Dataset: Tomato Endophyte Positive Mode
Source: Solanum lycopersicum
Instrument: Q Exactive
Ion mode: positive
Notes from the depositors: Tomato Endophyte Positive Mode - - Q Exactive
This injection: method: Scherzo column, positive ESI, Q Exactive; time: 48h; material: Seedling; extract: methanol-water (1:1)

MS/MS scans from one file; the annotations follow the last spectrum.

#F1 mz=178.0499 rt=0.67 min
DOMINANT, 20-100%: 91.0542 [C7H7+ (loss of C2HNO3)], 119.0492 [C8H7O+ (loss of CHNO2)]. INTERMEDIATE, 5-20%: 150.0551 [C8H8NO2+ (loss of CO)], 172.9410, 178.0500 [C9H8NO3+ precursor]. MINOR, 0-5%: 122.0599, 131.9744, 173.0221.
#F2 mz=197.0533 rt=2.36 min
DOMINANT, 20-100%: 151.0483 [C5H8N2NaO2+ (loss of CH2O2)], 180.0268 [C6H7NNaO4+ (loss of NH3)], 197.0531 [C6H10N2NaO4+ precursor]. INTERMEDIATE, 5-20%: 93.0701, 107.0855, 123.0530 [C4H8N2NaO+ (loss of C2H2O3)], 133.1010, 135.1166, 137.0601, 152.0321 [C5H7NNaO3+ (loss of CH3NO)], 169.0583 [C5H10N2NaO3+ (loss of CO)], 179.1067. MINOR, 0-5%: 81.0702 [C6H9+ (loss of HN2NaO4)], 91.0544, 95.0489 [C6H7O+ (loss of H3N2NaO3)], 95.0855, 97.0288 [C5H5O2+ (loss of CH5N2NaO2)], 105.0699, 110.0600 [C6H8NO+ (loss of H2NNaO3)], 120.0353, 130.9916, 140.0706, 142.1180, 152.0714, 161.0960, 180.1023, 193.8549.
#F3 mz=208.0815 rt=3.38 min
DOMINANT, 20-100%: 88.0393, 116.0706 [C5H10NO2+ (loss of C2H4O4)], 132.0655, 144.0655 [C6H10NO3+ (loss of CH2O2 + H2O)], 162.0761 [C6H12NO4+ (loss of CH2O2)]. INTERMEDIATE, 5-20%: 86.0601, 98.0600 [C5H8NO+ (loss of C2H6O5)], 118.0498, 208.0813 [C7H14NO6+ precursor]. MINOR, 0-5%: 70.0654 [C4H8N+ (loss of C3H6O6)], 72.0448 [C3H6NO+ (loss of C4H8O5)], 85.0286 [C4H5O2+ (loss of C3H9NO4)], 102.0550 [C4H8NO2+ (loss of C3H6O4)], 110.0600 [C6H8NO+ (loss of CH6O5)], 149.0598, 190.0707 [C7H12NO5+ (loss of H2O)].
#F4 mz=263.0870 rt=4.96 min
DOMINANT, 20-100%: 84.0445 [C4H6NO+ (loss of C5H9NO6)], 130.0499 [C5H8NO3+ (loss of C4H7NO4)]. INTERMEDIATE, 5-20%: 134.0447 [C4H8NO4+ (loss of C5H7NO3)], 200.0551 [C8H10NO5+ (loss of CH5NO2)]. MINOR, 0-5%: 71.0131, 88.0395, 89.0232, 102.0550 [C4H8NO2+ (loss of C5H7NO5)], 129.0657, 147.0766, 217.0816 [C8H13N2O5+ (loss of CH2O2)], 246.0601 [C9H12NO7+ (loss of NH3)].
#F5 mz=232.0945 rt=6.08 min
DOMINANT, 20-100%: 112.9998. INTERMEDIATE, 5-20%: 86.0965 [C5H12N+ (loss of C6H3NaO3)], 111.0020, 134.0051, 136.0617, 156.9970, 187.0367 [C9H8NaO3+ (loss of C2H7N)], 189.0049, 190.9925. MINOR, 0-5%: 120.0076, 144.0063, 161.0124, 162.0144, 166.0017, 196.1331, 214.1439.
#F6 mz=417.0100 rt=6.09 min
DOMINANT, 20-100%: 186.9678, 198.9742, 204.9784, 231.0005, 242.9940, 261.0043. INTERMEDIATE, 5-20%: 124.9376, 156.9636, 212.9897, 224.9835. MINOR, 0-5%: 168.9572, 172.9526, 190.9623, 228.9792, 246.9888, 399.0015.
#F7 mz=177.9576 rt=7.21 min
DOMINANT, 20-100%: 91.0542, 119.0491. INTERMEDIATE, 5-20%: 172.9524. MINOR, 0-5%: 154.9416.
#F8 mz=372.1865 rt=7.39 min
DOMINANT, 20-100%: 73.0287 [C3H5O2+], 85.0285 [C4H5O2+], 97.0284 [C5H5O2+], 115.0390 [C5H7O3+], 127.0390 [C6H7O3+], 133.0495 [C5H9O4+], 145.0496 [C6H9O4+]. INTERMEDIATE, 5-20%: 70.0654, 84.0809, 86.0964, 87.0440 [C4H7O2+], 99.0442 [C5H7O2+], 109.0286 [C6H5O2+], 163.0602 [C6H11O5+], 223.0602, 223.1188, 241.0703 [C11H13O6+ (loss of C3H17NO4)], 259.0805 [C11H15O7+ (loss of C3H15NO3)]. MINOR, 0-5%: 71.0131, 72.0810, 81.0336 [C5H5O+], 84.0446, 91.0392 [C3H7O3+], 103.0390, 112.1122, 129.1021, 295.1013 [C11H19O9+ (loss of C3H11NO)], 354.1173.
#F9 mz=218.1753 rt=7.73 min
DOMINANT, 20-100%: 182.1540 [C11H20NO+ (loss of 2 H2O)], 200.1644 [C11H22NO2+ (loss of H2O)], 218.1752 [C11H24NO3+ precursor]. INTERMEDIATE, 5-20%: 86.0603 [C4H8NO+ (loss of C7H16O2)], 112.1118 [C7H14N+ (loss of C4H10O3)], 174.1490 [C9H20NO2+ (loss of C2H4O)]. MINOR, 0-5%: 70.0654 [C4H8N+ (loss of C7H16O3)], 72.0810, 81.0700 [C6H9+ (loss of C5H15NO3)], 84.0808 [C5H10N+ (loss of C6H14O3)], 86.0965 [C5H12N+ (loss of C6H12O3)], 93.0697 [C7H9+ (loss of C4H15NO3)], 95.0855 [C7H11+ (loss of C4H13NO3)], 97.1012 [C7H13+ (loss of C4H11NO3)], 120.0806 [C8H10N+ (loss of C3H14O3)], 121.1011, 124.0394, 148.1408, 154.1226 [C9H16NO+ (loss of C2H8O2)], 156.1384 [C9H18NO+ (loss of C2H6O2)], 172.1331 [C9H18NO2+ (loss of C2H6O)], 172.9537, 184.9562, 190.9518, 191.0641, 194.9418, 200.1282, 212.9513.
#F10 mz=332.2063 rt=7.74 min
DOMINANT, 20-100%: 174.1489 [C9H20NO2+ (loss of C7H10O4)], 332.2065 [C16H30NO6+ precursor]. INTERMEDIATE, 5-20%: 86.0965 [C5H12N+], 95.0492 [C6H7O+], 97.0285 [C5H5O2+], 156.1384 [C9H18NO+ (loss of C7H12O5)], 200.1645 [C11H22NO2+ (loss of C5H8O4)], 212.1645 [C12H22NO2+ (loss of C4H8O4)], 272.1853 [C14H26NO4+ (loss of C2H4O2)], 296.1852 [C16H26NO4+ (loss of 2 H2O)], 314.1956 [C16H28NO5+ (loss of H2O)]. MINOR, 0-5%: 70.0655 [C4H8N+], 72.0810 [C4H10N+], 79.0545 [C6H7+], 81.0336 [C5H5O+], 84.0809 [C5H10N+], 93.0699 [C7H9+], 99.0440 [C5H7O2+], 113.0595 [C6H9O2+], 123.0439 [C7H7O2+], 141.0546 [C7H9O3+ (loss of C9H21NO3)], 173.1286, 182.1541 [C11H20NO+ (loss of C5H10O5)], 236.1643 [C14H22NO2+ (loss of C2H8O4)], 250.1424, 250.1803 [C15H24NO2+ (loss of CH6O4)], 254.1747 [C14H24NO3+ (loss of C2H6O3)], 278.1751 [C16H24NO3+ (loss of 3 H2O)].
#F11 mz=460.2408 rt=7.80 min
DOMINANT, 20-100%: 72.0810 [C4H10N+], 73.0650 [C4H9O+], 86.0965 [C5H12N+], 149.1173 [C7H17O3+], 184.0717 [C7H10N3O3+], 185.0556 [C7H9N2O4+], 202.0822 [C7H12N3O4+], 230.0772 [C8H12N3O5+], 329.1454 [C13H21N4O6+ (loss of C6H13NO2)]. INTERMEDIATE, 5-20%: 70.0654 [C4H8N+], 73.0287 [C3H5O2+], 84.0809 [C5H10N+], 85.0285 [C4H5O2+], 87.0553 [C3H7N2O+], 88.0393 [C3H6NO2+], 97.0284 [C5H5O2+], 98.0237 [C4H4NO2+], 115.0388 [C5H7O3+], 117.0909 [C6H13O2+], 143.0452 [C5H7N2O3+], 145.0494 [C6H9O4+], 157.0607 [C6H9N2O3+], 167.0452 [C7H7N2O3+], 187.1078 [C8H15N2O3+], 224.1033 [C10H14N3O3+], 231.1704 [C11H23N2O3+], 270.1081 [C11H16N3O5+ (loss of C8H18N2O3)], 312.1183 [C13H18N3O6+ (loss of C6H16N2O2)].
#F12 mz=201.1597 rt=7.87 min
DOMINANT, 20-100%: 165.1387 [C10H17N2+ (loss of 2 H2O)], 183.1491 [C10H19N2O+ (loss of H2O)], 201.1596 [C10H21N2O2+ precursor]. INTERMEDIATE, 5-20%: 81.0448 [C4H5N2+ (loss of C6H16O2)], 138.1280 [C9H16N+ (loss of CH5NO2)], 139.1116 [C9H15O+ (loss of CH6N2O)], 139.1229 [C8H15N2+ (loss of C2H6O2)]. MINOR, 0-5%: 70.0654 [C4H8N+ (loss of C6H13NO2)], 71.0606 [C3H7N2+ (loss of C7H14O2)], 72.0811 [C4H10N+ (loss of C6H11NO2)], 79.0543 [C6H7+ (loss of C4H14N2O2)], 86.0965 [C5H12N+ (loss of C5H9NO2)], 90.9476, 93.0698 [C7H9+ (loss of C3H12N2O2)], 95.0604 [C5H7N2+ (loss of C5H14O2)], 95.0856 [C7H11+ (loss of C3H10N2O2)], 99.0555 [C4H7N2O+ (loss of C6H14O)], 112.1120 [C7H14N+ (loss of C3H7NO2)], 114.1276 [C7H16N+ (loss of C3H5NO2)], 122.0964 [C8H12N+ (loss of C2H9NO2)], 131.0854, 145.1012, 154.1227 [C9H16NO+ (loss of CH5NO)], 155.1539 [C9H19N2+ (loss of CH2O2)], 155.9746, 156.1380 [C9H18NO+ (loss of CH3NO)], 159.0919, 183.1171.
#F13 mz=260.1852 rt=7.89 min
DOMINANT, 20-100%: 87.0441 [C4H7O2+ (loss of C9H19NO2)], 98.0601 [C5H8NO+ (loss of C8H18O3)], 260.1853 [C13H26NO4+ precursor]. INTERMEDIATE, 5-20%: 84.0809 [C5H10N+ (loss of C8H16O4)], 86.0601 [C4H8NO+ (loss of C9H18O3)], 156.1384 [C9H18NO+ (loss of C4H8O3)], 172.1337 [C9H18NO2+ (loss of C4H8O2)], 196.1694 [C12H22NO+ (loss of CH2O2 + H2O)], 216.1598 [C11H22NO3+ (loss of C2H4O)], 224.1647 [C13H22NO2+ (loss of 2 H2O)], 242.1749 [C13H24NO3+ (loss of H2O)]. MINOR, 0-5%: 70.0654 [C4H8N+ (loss of C9H18O4)], 74.0602 [C3H8NO+ (loss of C10H18O3)], 81.0700 [C6H9+ (loss of C7H17NO4)], 86.0967 [C5H12N+ (loss of C8H14O4)], 95.0854 [C7H11+ (loss of C6H15NO4)], 97.0282, 97.0648 [C6H9O+ (loss of C7H17NO3)], 98.0963 [C6H12N+ (loss of C7H14O4)], 109.1013 [C8H13+ (loss of C5H13NO4)], 112.1119 [C7H14N+ (loss of C6H12O4)], 136.0617, 139.1117 [C9H15O+ (loss of C4H11NO3)], 154.1227 [C9H16NO+ (loss of C4H10O3)], 161.0788, 174.1488 [C9H20NO2+ (loss of C4H6O2)], 198.1489 [C11H20NO2+ (loss of C2H6O2)], 237.0277.
#F14 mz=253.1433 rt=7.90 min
DOMINANT, 20-100%: 71.0495 [C4H7O+ (loss of C10H14O3)], 79.0544 [C6H7+ (loss of C8H14O4)], 81.0700 [C6H9+ (loss of C8H12O4)], 85.0649 [C5H9O+ (loss of C9H12O3)], 91.0542 [C7H7+ (loss of C7H14O4)], 93.0699 [C7H9+ (loss of C7H12O4)], 95.0492 [C6H7O+ (loss of C8H14O3)], 105.0699 [C8H9+ (loss of C6H12O4)], 107.0492 [C7H7O+ (loss of C7H14O3)], 107.0855 [C8H11+ (loss of C6H10O4)], 109.0648 [C7H9O+ (loss of C7H12O3)], 119.0856 [C9H11+ (loss of C5H10O4)], 129.0548, 129.0697 [C10H9+ (loss of C4H12O4)], 131.0856 [C10H11+ (loss of C4H10O4)], 133.0648 [C9H9O+ (loss of C5H12O3)], 133.1011 [C10H13+ (loss of C4H8O4)], 135.0804 [C9H11O+ (loss of C5H10O3)], 137.0597 [C8H9O2+ (loss of C6H12O2)], 155.0704, 157.1014 [C12H13+ (loss of C2H8O4)], 171.1168 [C13H15+ (loss of CH6O4)], 175.1118 [C12H15O+ (loss of C2H6O3)], 189.1274 [C13H17O+ (loss of CH2O2 + H2O)], 193.1224 [C12H17O2+ (loss of C2H4O2)], 217.1221 [C14H17O2+ (loss of 2 H2O)], 235.1326 [C14H19O3+ (loss of H2O)], 253.1426 [C14H21O4+ precursor].
#F15 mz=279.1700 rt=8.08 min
DOMINANT, 20-100%: 86.0965 [C5H12N+ (loss of C10H11NO3)], 120.0808 [C8H10N+ (loss of C7H13NO3)]. INTERMEDIATE, 5-20%: 81.0336, 109.0283, 166.0862 [C9H12NO2+ (loss of C6H11NO)], 219.0570, 279.1697 [C15H23N2O3+ precursor]. MINOR, 0-5%: 71.0858, 72.0810 [C4H10N+], 81.0699 [C6H9+ (loss of C9H14N2O3)], 84.0809 [C5H10N+ (loss of C10H13NO3)], 99.0803.
#F16 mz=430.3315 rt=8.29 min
DOMINANT, 20-100%: 412.3210 [C27H42NO2+ (loss of H2O)], 430.3315 [C27H44NO3+ precursor]. INTERMEDIATE, 5-20%: 140.1069 [C8H14NO+], 157.1013 [C12H13+], 162.1278, 253.1950 [C19H25+ (loss of C8H19NO3)], 271.2054 [C19H27O+ (loss of C8H17NO2)]. MINOR, 0-5%: 81.0700 [C6H9+], 93.0699 [C7H9+], 95.0855 [C7H11+], 98.0965 [C6H12N+], 105.0701 [C8H9+], 107.0855 [C8H11+], 109.1010 [C8H13+], 112.1120, 121.1010 [C9H13+], 126.1278 [C8H16N+], 131.0856 [C10H11+], 133.1012 [C10H13+], 145.1011 [C11H13+], 147.1168 [C11H15+], 159.0653, 159.1170 [C12H15+], 171.1167 [C13H15+], 175.1122 [C12H15O+], 211.1476 [C16H19+], 216.1232, 394.3103.
#F17 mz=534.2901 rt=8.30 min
DOMINANT, 20-100%: 73.0287 [C3H5O2+], 85.0285 [C4H5O2+], 91.0389 [C3H7O3+], 97.0284 [C5H5O2+], 115.0390 [C5H7O3+], 127.0390 [C6H7O3+], 145.0496 [C6H9O4+], 162.1277 [C11H16N+], 432.3471. INTERMEDIATE, 5-20%: 81.0337 [C5H5O+], 84.0809, 95.0855 [C7H11+], 109.0287 [C6H5O2+], 133.0495 [C5H9O4+], 140.1071, 147.1172 [C11H15+], 161.1325 [C12H17+], 163.0394 [C9H7O3+], 163.0600 [C6H11O5+], 241.0698 [C11H13O6+], 255.2103 [C19H27+], 259.0799, 295.1017 [C11H19O9+], 325.1122 [C12H21O10+], 414.3367, 430.3301, 433.3506, 447.3458.
#F18 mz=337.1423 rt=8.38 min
DOMINANT, 20-100%: 91.0542 [C7H7+], 95.0855 [C7H11+], 116.0164 [C4H6NOS+], 170.0998 [C9H16NS+ (loss of C4H9NO6)], 177.0327, 198.0945 [C10H16NOS+ (loss of C3H9NO5)], 256.0998 [C12H18NO3S+ (loss of CH7NO3)], 273.1263 [C12H21N2O3S+ (loss of CH2O2 + H2O)], 301.1208 [C13H21N2O4S+ (loss of 2 H2O)]. INTERMEDIATE, 5-20%: 74.0060 [C2H4NS+], 76.0394 [C2H6NO2+], 85.0107 [C4H5S+], 85.0396 [C3H5N2O+], 92.0575, 93.0699 [C7H9+], 112.1121 [C7H14N+], 123.0802 [C8H11O+], 127.0574 [C7H11S+], 130.0498 [C5H8NO3+], 131.0451 [C4H7N2O3+], 160.0059 [C5H6NO3S+ (loss of C8H19NO3)], 162.0219 [C5H8NO3S+ (loss of C8H17NO3)], 170.1175 [C9H16NO2+ (loss of C4H9NO4S)], 219.0438 [C7H11N2O4S+ (loss of C6H14O2)], 226.2163, 228.2318, 244.2269, 245.2299.
#F19 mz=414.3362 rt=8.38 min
DOMINANT, 20-100%: 414.3365 [C27H44NO2+ precursor]. INTERMEDIATE, 5-20%: 147.1167 [C11H15+], 161.1325 [C12H17+], 255.2104 [C19H27+ (loss of C8H17NO2)], 273.2208. MINOR, 0-5%: 79.0544 [C6H7+], 81.0699 [C6H9+], 91.0542 [C7H7+], 93.0698 [C7H9+], 95.0855 [C7H11+], 105.0699 [C8H9+], 107.0855 [C8H11+], 109.1011 [C8H13+], 112.1120, 119.0855 [C9H11+], 121.1011 [C9H13+], 131.0855 [C10H11+], 133.1011 [C10H13+], 135.1167 [C10H15+], 142.1226, 145.1012 [C11H13+], 149.1325 [C11H17+], 159.1169 [C12H15+], 173.1325 [C13H17+], 187.1481 [C14H19+], 199.1478 [C15H19+], 215.1798, 396.3261.
#F20 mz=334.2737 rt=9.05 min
DOMINANT, 20-100%: 91.0542 [C7H7+], 119.0855 [C9H11+], 242.2113 [C14H28NO2+ (loss of C7H8)], 334.2734 [C21H36NO2+ precursor]. MINOR, 0-5%: 85.0285 [C4H5O2+], 97.0283, 117.0701, 159.1017, 214.1800 [C12H24NO2+ (loss of C9H12)], 216.1958.
#F21 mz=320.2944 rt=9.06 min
DOMINANT, 20-100%: 91.0542 [C7H7+], 228.2322 [C14H30NO+ (loss of C7H8)], 320.2944 [C21H38NO+ precursor]. MINOR, 0-5%: 119.0856 [C9H11+], 121.0647.
#F22 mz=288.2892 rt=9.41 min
DOMINANT, 20-100%: 288.2893 [C17H38NO2+ precursor]. INTERMEDIATE, 5-20%: 102.0914 [C5H12NO+ (loss of C12H26O)], 120.1019 [C5H14NO2+ (loss of C12H24)]. MINOR, 0-5%: 71.0858 [C5H11+], 72.0810, 76.0759 [C3H10NO+], 85.1014 [C6H13+], 88.0758, 118.0862, 212.2377 [C14H30N+ (loss of C3H8O2)], 244.2634 [C15H34NO+ (loss of C2H4O)].

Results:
F1 (178.0499): Ion formula C9H8NO3+; adduct and structure open.
F2 (197.0533): C6H10N2NaO4+; most likely C6H10N2O4 as [M+Na]+. No structure assigned. Class: Carboxylic acids and derivatives.
Possible structures for C6H10N2O4 [M+Na]+ (probability): 0.15 5-amino-2-formamido-5-oxopentanoic acid, NC(=O)CCC(NC=O)C(=O)O (in silico); 0.06 4,4-diformamidobutanoic acid, O=CNC(CCC(=O)O)NC=O; 0.79 not listed
F3 (208.0815): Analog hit: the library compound | CC(NC(CCC(=O)O)C(=O)O)C(=O)O | [M+H]+ | delta -12.0000 | -C. Ion C7H14NO6+, neutral C7H13NO6. The formula is firmer than the structure.
F4 (263.0870): Level 3: related to the [M+H]+ ion of Glutamylglycine, NC(CCC(=O)NCC(=O)O)C(=O)O, with +C2H2O2 (+58.0055 Da). So [M+H]+ of C9H14N2O7. The formula is firmer than the structure.
F5 (232.0945): Ion formula C11H15NNaO3+; adduct and structure open. This ion alone may not settle the call.
F6 (417.0100): Unknown.
F7 (177.9576): Unknown.
F8 (372.1865): C14H30NO10+; most likely C14H26O10 as [M+NH4]+. No structure assigned. Class: Organooxygen compounds.
Possible structures for C14H26O10 [M+NH4]+ (probability): 0.25 CCCOC1OC(COC2OCC(O)C(O)C2O)C(O)C(O)C1O; 0.04 CC(C)OC1OC(COC2OCC(O)C(O)C2O)C(O)C(O)C1O; 0.71 not listed
F9 (218.1753): C11H24NO3+; most likely C11H23NO3 as [M+H]+. No structure assigned.
Possible structures for C11H23NO3 [M+H]+ (probability): 0.35 9-(2-hydroxyethylamino)nonanoic acid, O=C(O)CCCCCCCCNCCO; 0.03 8-(3-hydroxypropylamino)octanoic acid, O=C(O)CCCCCCCNCCCO; 0.62 not listed
F10 (332.2063): Ion formula C16H30NO6+; adduct and structure open.
F11 (460.2408): C19H34N5O8+; most likely C19H33N5O8 as [M+H]+. No structure assigned.
Possible structures for C19H33N5O8 [M+H]+ (probability): 0.09 CC(C)CC(NC(=O)C(NC(=O)C(CC(=O)O)NC(=O)C(N)CC(N)=O)C(C)C)C(=O)O (in silico); 0.03 CCC(C)C(NC(=O)C(NC(=O)C(CC(=O)O)NC(=O)C(N)CC(N)=O)C(C)C)C(=O)O (in silico); 0.88 not listed
F12 (201.1597): Ion formula C10H21N2O2+; adduct and structure open.
F13 (260.1852): Ion formula C13H26NO4+; adduct and structure open. Class: Carboxylic acids and derivatives.
F14 (253.1433): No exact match. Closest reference: Dihydroartemisinin, CC1CCC2C(C)C(O)OC3OC4(C)CCC1C32OO4 ([M+H-H2O]+ 267.1591), shifted by -14.0157 (-CH2). Ion formula C14H21O4+. The link is tentative.
F15 (279.1700): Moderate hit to H-Leu-Phe-OH, CC(C)CC(N)C(=O)NC(Cc1ccccc1)C(=O)O; C15H22N2O3 as [M+H]+. The formula is firmer than the structure. (Organic acids and derivatives > Carboxylic acids and derivatives)
F16 (430.3315): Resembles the [M+H]+ spectrum of Solasodine (CC1CCC2(NC1)OC1CC3C4CC=C5CC(O)CCC5(C)C4CCC3(C)C1C2C, m/z 414.3367); the precursor differs by +O. So [M+H]+ of C27H43NO3. The scaffold is a hypothesis.
F17 (534.2901): Ion formula C25H44NO11+; adduct and structure open.
F18 (337.1423): C13H25N2O6S+; most likely C13H24N2O6S as [M+H]+. No structure assigned. Class: Carboxylic acids and derivatives.
Possible structures for C13H24N2O6S [M+H]+ (probability): 0.13 CCCCCC(O)C(SCC(N)C(=O)NCC(=O)O)C(=O)O (in silico); 0.87 not listed
F19 (414.3362): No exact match. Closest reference: Tomatidine, CC1CCC2(NC1)OC1CC3C4CCC5CC(O)CCC5(C)C4CCC3(C)C1C2C ([M+H]+ 416.3523), shifted by -2.0157 (-H2). Formula C27H43NO2, [M+H]+. Treat the relationship as a lead only.
F20 (334.2737): C21H36NO2+; most likely C21H36NO2 as [M]+. No structure assigned.
Possible structures for C21H36NO2 [M]+ (probability): 0.12 C[N+](C)(CCCCCCCCCCCC(=O)O)Cc1ccccc1 (in silico); 0.04 CCc1ccc(C[N+](C)(C)CCCCCCCCCC(=O)O)cc1 (in silico); 0.84 not listed
F21 (320.2944): C21H38NO+; most likely C21H38NO as [M]+. No structure assigned. Class: Benzene and substituted derivatives.
Possible structures for C21H38NO [M]+ (probability): 0.48 benzyl-(12-hydroxydodecyl)-dimethylazanium, C[N+](C)(CCCCCCCCCCCCO)Cc1ccccc1; 0.12 benzyl-(2-hydroxydodecyl)-dimethylazanium, CCCCCCCCCCC(O)C[N+](C)(C)Cc1ccccc1; 0.10 benzyl-(11-hydroxydodecyl)-dimethylazanium, CC(O)CCCCCCCCCC[N+](C)(C)Cc1ccccc1; 0.30 not listed
F22 (288.2892): Ion formula C17H38NO2+; adduct and structure open. Class: Organonitrogen compounds.
